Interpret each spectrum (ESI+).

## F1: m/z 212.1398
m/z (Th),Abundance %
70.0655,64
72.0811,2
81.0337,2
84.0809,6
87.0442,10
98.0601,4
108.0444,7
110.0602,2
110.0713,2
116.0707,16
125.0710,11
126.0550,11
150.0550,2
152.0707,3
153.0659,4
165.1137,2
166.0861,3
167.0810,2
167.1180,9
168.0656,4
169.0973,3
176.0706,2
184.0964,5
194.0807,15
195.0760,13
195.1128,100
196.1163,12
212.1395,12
Ion formula C10H18N3O2+; adduct and structure open. Confidence 0.99. Eluted at 23 s.
Possible structures (probability): O=C1C2CCCN2C(=O)C2CCCN12 as [M+NH4]+ (0.17); NCCCC1NC(=O)C2CCCN2C1=O as [M+H]+ (0.04); something else (0.79)

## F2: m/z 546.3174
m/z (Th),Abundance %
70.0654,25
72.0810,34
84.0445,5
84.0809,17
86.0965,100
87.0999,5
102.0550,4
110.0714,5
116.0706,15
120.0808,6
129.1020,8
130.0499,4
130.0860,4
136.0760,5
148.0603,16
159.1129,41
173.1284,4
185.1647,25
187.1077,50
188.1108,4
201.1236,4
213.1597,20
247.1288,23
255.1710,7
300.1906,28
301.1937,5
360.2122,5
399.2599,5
Fragment formulas: 187.1077 C8H15N2O3+, 159.1129 C7H15N2O2+, 86.0965 C5H12N+, 72.0810 C4H10N+. Ion C24H44N5O9+, likely [M+H]+ of C24H43N5O9; structure open. Confidence 0.93. Eluted at 116 s.

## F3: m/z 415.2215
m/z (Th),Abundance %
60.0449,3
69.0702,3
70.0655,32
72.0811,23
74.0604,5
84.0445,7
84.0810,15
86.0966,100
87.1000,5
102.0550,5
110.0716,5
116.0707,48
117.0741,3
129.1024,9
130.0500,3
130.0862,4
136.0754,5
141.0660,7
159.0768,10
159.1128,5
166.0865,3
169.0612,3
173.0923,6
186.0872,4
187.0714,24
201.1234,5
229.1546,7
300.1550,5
Fragment formulas: 187.0714 C7H11N2O4+, 116.0707 C5H10NO2+, 86.0966 C5H12N+, 84.0810 C5H10N+, 72.0811 C4H10N+, 70.0655 C4H8N+. Ion C18H31N4O7+, likely [M+H]+ of C18H30N4O7; structure open. Confidence 0.97. Eluted at 107 s.

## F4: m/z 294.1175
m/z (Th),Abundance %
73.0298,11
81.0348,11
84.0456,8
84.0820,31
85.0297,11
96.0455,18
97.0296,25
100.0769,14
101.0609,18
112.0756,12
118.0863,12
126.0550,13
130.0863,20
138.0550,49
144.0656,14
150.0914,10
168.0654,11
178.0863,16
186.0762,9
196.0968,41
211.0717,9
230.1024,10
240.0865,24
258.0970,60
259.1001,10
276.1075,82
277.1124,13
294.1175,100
Fragments: 276.1075 C11H18NO7+, 258.0970 C11H16NO6+, 240.0865 C11H14NO5+, 196.0968 C10H14NO3+, 138.0550 C7H8NO2+, 130.0863 C6H12NO2+. Ion C11H20NO8+, likely [M+H]+ of C11H19NO8; structure open. Confidence 0.96. Eluted at 20 s.
Possible structures for C11H19NO8 [M+H]+ (probability): CC(C)C(NC(=O)C1OC(O)C(O)C(O)C1O)C(=O)O (in silico) (0.14); CC(C)C(NC(=O)C(O)C(O)C(O)C(O)C=O)C(=O)O (in silico) (0.03); something else (0.83)

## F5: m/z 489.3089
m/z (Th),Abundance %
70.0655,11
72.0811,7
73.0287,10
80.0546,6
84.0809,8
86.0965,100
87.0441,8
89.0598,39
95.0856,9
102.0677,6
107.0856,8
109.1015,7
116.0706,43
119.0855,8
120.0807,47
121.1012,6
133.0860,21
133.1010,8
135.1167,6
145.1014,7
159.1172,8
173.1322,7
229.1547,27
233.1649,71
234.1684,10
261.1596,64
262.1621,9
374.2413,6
Fragments: 261.1596 C15H21N2O2+, 233.1649 C14H21N2O+, 120.0807 C8H10N+, 86.0965 C5H12N+. Ion C26H41N4O5+, likely [M+H]+ of C26H40N4O5; structure open. Confidence 0.94. Eluted at 196 s.
Possible structures for C26H40N4O5 [M+H]+ (probability): CCC(C)C(N)C(=O)NC(Cc1ccccc1)C(=O)NC(C(=O)N1CCCC1C(=O)O)C(C)CC (in silico) (0.09); CCC(C)C(N)C(=O)NC(Cc1ccccc1)C(=O)NC(CC(C)C)C(=O)N1CCCC1C(=O)O (in silico) (0.03); CCC(C)C(NC(=O)C(Cc1ccccc1)NC(=O)C(N)CC(C)C)C(=O)N1CCCC1C(=O)O (in silico) (0.03); something else (0.85)

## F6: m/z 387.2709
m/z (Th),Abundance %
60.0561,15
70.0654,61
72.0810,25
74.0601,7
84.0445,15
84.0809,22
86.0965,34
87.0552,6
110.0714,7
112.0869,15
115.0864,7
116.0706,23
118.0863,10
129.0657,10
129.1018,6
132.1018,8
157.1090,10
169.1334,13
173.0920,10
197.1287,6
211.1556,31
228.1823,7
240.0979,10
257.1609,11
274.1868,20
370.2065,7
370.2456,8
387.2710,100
Assigned ions: 211.1556 C10H19N4O+, 116.0706 C5H10NO2+, 86.0965 C5H12N+, 84.0809 C5H10N+, 72.0810 C4H10N+, 70.0654 C4H8N+. Ion C17H35N6O4+, likely [M+H]+ of C17H34N6O4; structure open. Confidence 0.95. Eluted at 51 s.

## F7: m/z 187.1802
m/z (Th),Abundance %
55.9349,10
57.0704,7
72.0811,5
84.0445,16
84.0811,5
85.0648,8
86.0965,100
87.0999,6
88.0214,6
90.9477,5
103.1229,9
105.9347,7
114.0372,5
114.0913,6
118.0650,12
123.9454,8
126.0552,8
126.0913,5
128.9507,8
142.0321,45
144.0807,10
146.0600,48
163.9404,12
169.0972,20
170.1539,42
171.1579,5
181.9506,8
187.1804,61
Fragment formulas: 170.1539 C10H20NO+, 86.0965 C5H12N+, 84.0445 C4H6NO+. Ion C10H23N2O+, likely [M+H]+ of C10H22N2O; structure open. Confidence 0.95. Eluted at 65 s.

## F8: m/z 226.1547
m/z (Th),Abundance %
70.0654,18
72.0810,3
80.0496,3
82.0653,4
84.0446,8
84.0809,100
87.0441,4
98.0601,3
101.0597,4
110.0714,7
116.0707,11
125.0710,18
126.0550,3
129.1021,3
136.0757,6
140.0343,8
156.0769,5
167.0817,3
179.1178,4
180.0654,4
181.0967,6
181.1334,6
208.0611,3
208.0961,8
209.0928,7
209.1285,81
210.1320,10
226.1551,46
Peaks explained: 209.1285 C11H17N2O2+, 125.0710 C6H9N2O+, 84.0809 C5H10N+. Ion formula C11H20N3O2+; adduct and structure open. Confidence 0.94. Eluted at 25 s.

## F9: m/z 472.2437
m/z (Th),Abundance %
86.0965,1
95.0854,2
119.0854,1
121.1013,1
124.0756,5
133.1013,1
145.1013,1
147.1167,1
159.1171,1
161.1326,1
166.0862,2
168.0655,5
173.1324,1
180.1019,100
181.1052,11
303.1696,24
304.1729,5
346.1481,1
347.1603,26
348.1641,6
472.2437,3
Unassigned. Eluted at 191 s.

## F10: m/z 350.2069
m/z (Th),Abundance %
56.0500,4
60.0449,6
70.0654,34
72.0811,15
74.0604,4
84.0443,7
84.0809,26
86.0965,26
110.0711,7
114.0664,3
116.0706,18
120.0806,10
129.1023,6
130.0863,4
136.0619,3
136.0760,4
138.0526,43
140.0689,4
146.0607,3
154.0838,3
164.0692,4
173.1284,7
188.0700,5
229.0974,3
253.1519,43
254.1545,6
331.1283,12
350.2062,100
Assigned ions: 253.1519 C11H22N2NaO3+, 138.0526 C5H9NNaO2+, 116.0706 C5H10NO2+, 86.0965 C5H12N+, 84.0809 C5H10N+, 70.0654 C4H8N+. Ion C16H29N3NaO4+, likely [M+Na]+ of C16H29N3O4; structure open. Confidence 0.92. Eluted at 99 s.

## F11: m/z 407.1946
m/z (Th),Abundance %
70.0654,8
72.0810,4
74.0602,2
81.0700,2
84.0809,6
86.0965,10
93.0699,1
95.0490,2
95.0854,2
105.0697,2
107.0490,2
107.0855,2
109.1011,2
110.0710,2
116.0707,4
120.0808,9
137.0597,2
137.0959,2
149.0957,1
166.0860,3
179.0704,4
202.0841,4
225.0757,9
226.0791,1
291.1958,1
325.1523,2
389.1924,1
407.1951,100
Ion C22H28N2NaO4+, likely [M+Na]+ of C22H28N2O4; structure open. This ion alone may not settle the call. Confidence 0.90. Eluted at 162 s.

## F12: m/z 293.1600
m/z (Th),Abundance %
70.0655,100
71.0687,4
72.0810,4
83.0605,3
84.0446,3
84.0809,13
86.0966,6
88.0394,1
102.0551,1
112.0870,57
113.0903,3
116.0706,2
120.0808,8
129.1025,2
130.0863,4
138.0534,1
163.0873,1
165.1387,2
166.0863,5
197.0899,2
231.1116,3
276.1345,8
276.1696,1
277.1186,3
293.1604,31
Fragments: 112.0870 C5H10N3+, 70.0655 C4H8N+. Tentative composition C14H21N4O3+. Confidence 0.58. Eluted at 60 s.

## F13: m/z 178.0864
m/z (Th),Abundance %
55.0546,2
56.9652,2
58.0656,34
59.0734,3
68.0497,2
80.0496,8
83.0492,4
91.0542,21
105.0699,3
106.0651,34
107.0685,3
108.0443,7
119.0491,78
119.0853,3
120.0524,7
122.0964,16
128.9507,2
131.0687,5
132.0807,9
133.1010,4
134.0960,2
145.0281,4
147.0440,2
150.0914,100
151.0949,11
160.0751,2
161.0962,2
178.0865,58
Peaks explained: 150.0914 C9H12NO+, 119.0491 C8H7O+, 106.0651 C7H8N+, 58.0656 C3H8N+. Ion formula C10H12NO2+; adduct and structure open. Confidence 1.00. Eluted at 161 s.

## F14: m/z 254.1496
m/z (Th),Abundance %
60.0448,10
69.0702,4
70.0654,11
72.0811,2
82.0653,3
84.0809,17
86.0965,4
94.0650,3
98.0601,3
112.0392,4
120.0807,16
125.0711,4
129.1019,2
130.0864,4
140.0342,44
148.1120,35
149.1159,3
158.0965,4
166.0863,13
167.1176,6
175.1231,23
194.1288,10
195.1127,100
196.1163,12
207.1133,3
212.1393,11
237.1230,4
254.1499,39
Peaks explained: 195.1127 C10H15N2O2+, 175.1231 C11H15N2+, 148.1120 C10H14N+, 140.0342 C6H6NO3+, 120.0807 C8H10N+, 84.0809 C5H10N+. Tentative composition C12H20N3O3+. Confidence 0.52. Eluted at 47 s.

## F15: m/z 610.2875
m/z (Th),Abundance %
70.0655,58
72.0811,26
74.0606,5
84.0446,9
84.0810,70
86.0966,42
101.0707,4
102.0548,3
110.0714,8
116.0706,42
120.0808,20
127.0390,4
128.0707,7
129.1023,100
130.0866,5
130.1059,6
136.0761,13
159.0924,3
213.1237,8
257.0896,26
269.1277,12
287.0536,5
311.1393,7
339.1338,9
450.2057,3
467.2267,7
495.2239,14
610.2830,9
Fragments: 129.1023 C6H13N2O+, 116.0706 C5H10NO2+, 86.0966 C5H12N+, 84.0810 C5H10N+, 72.0811 C4H10N+, 70.0655 C4H8N+. Ion C31H40N5O8+, likely [M+H]+ of C31H39N5O8; structure open. Confidence 0.95. Eluted at 141 s.

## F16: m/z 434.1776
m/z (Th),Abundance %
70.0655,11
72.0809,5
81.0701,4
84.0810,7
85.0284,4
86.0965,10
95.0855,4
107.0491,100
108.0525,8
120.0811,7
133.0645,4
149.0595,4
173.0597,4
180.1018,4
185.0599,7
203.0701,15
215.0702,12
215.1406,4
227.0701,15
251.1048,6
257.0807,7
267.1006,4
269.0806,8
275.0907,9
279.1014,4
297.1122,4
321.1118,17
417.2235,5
Peaks explained: 321.1118 C20H17O4+, 275.0907 C15H15O5+, 227.0701 C14H11O3+, 215.0702 C13H11O3+, 203.0701 C12H11O3+, 107.0491 C7H7O+. Ion C22H28NO8+, likely [M+NH4]+ of C22H24O8; structure open. Confidence 0.96. Eluted at 179 s.

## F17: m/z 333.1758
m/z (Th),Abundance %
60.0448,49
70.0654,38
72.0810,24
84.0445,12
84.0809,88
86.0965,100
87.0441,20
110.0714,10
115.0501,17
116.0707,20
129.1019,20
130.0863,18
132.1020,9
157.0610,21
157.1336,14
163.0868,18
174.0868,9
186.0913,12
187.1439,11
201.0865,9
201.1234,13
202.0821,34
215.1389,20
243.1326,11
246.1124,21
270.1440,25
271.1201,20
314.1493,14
Main product ions: 86.0965 C5H12N+, 84.0809 C5H10N+, 70.0654 C4H8N+, 60.0448 C2H6NO+. Ion C13H25N4O6+, likely [M+H]+ of C13H24N4O6; structure open. Confidence 0.93. Eluted at 38 s.
Possible structures for C13H24N4O6 [M+H]+ (probability): CCC(C)C(NC(=O)CNC(=O)CNC(=O)C(N)CO)C(=O)O (in silico) (0.07); CC(C)CC(NC(=O)CNC(=O)CNC(=O)C(N)CO)C(=O)O (in silico) (0.06); Ser-Asn-Ile, CCC(C)C(NC(=O)C(CC(N)=O)NC(=O)C(N)CO)C(=O)O (0.04); Ser-Asn-Leu, CC(C)CC(NC(=O)C(CC(N)=O)NC(=O)C(N)CO)C(=O)O (0.04); something else (0.79)

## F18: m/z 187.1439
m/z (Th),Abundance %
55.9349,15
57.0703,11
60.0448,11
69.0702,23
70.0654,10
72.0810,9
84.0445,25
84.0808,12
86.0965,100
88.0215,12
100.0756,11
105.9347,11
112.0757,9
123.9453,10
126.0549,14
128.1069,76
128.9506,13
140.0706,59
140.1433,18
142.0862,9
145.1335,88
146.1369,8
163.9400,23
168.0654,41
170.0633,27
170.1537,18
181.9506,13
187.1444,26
Peaks explained: 145.1335 C7H17N2O+, 128.1069 C7H14NO+, 86.0965 C5H12N+, 84.0808 C5H10N+, 84.0445 C4H6NO+, 69.0702 C5H9+. Ion formula C9H19N2O2+; adduct and structure open. May be an in-source fragment. Confidence 1.00. Eluted at 48 s.

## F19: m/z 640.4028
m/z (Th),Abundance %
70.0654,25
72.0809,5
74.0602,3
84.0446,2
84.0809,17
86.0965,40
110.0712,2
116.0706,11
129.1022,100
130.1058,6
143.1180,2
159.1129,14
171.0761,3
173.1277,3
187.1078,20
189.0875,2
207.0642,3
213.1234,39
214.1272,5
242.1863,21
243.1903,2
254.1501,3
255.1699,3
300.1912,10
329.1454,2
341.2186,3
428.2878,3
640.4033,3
Peaks explained: 242.1863 C12H24N3O2+, 213.1234 C10H17N2O3+, 187.1078 C8H15N2O3+, 129.1022 C6H13N2O+, 86.0965 C5H12N+, 70.0654 C4H8N+. Ion C30H54N7O8+, likely [M+H]+ of C30H53N7O8; structure open. Confidence 0.99. Eluted at 114 s.
Possible structures for C30H53N7O8 [M+H]+ (probability): CCC(C)C(NC(=O)C(NC(=O)C(N)CO)C(C)C)C(=O)NC(CCCCN)C(=O)N1CCCC1C(=O)N1CCCC1C(=O)O (in silico) (0.14); something else (0.86)

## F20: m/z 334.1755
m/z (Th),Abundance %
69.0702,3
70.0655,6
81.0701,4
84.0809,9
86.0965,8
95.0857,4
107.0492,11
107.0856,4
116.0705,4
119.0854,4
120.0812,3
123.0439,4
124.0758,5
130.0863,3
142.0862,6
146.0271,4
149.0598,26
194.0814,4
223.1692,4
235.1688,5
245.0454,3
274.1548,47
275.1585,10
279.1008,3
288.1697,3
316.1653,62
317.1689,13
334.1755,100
Fragment formulas: 316.1653 C17H22N3O3+, 274.1548 C15H20N3O2+. Ion C17H24N3O4+, likely [M+H]+ of C17H23N3O4; structure open. Confidence 0.76. Eluted at 150 s.

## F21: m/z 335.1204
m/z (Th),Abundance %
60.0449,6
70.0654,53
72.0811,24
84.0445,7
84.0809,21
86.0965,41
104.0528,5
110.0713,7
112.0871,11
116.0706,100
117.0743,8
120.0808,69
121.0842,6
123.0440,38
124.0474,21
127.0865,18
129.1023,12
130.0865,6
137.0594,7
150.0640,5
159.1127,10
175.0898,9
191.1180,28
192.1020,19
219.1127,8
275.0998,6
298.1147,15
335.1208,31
Ion formula C14H20N2NaO6+; adduct and structure open. Likely class: Carboxylic acids and derivatives. This ion alone may not settle the call. Confidence 0.96. Eluted at 116 s.

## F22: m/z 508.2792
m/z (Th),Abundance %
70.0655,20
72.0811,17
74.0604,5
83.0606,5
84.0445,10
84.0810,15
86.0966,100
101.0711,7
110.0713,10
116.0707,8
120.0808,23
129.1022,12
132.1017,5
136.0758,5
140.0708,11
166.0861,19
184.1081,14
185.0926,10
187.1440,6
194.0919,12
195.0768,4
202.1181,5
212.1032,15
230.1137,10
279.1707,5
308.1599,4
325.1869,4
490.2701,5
Assigned ions: 212.1032 C9H14N3O3+, 166.0861 C9H12NO2+, 120.0808 C8H10N+, 86.0966 C5H12N+, 72.0811 C4H10N+, 70.0655 C4H8N+. Ion C24H38N5O7+, likely [M+H]+ of C24H37N5O7; structure open. Confidence 0.98. Eluted at 149 s.
Possible structures for C24H37N5O7 [M+H]+ (probability): CC(C)CC(NC(=O)C(NC(=O)C(N)CCC(N)=O)C(C)O)C(=O)NC(Cc1ccccc1)C(=O)O (in silico) (0.18); something else (0.82)

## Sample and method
Organism: Mus musculus
Instrument: Q Exactive
Study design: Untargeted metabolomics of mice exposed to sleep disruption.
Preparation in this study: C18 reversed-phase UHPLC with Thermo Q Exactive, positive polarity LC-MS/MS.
Treatment: sleep disruption (group not specified)
Strain: C57BL/6N
Method: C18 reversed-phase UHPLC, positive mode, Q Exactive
Title: ONR MouseStudy
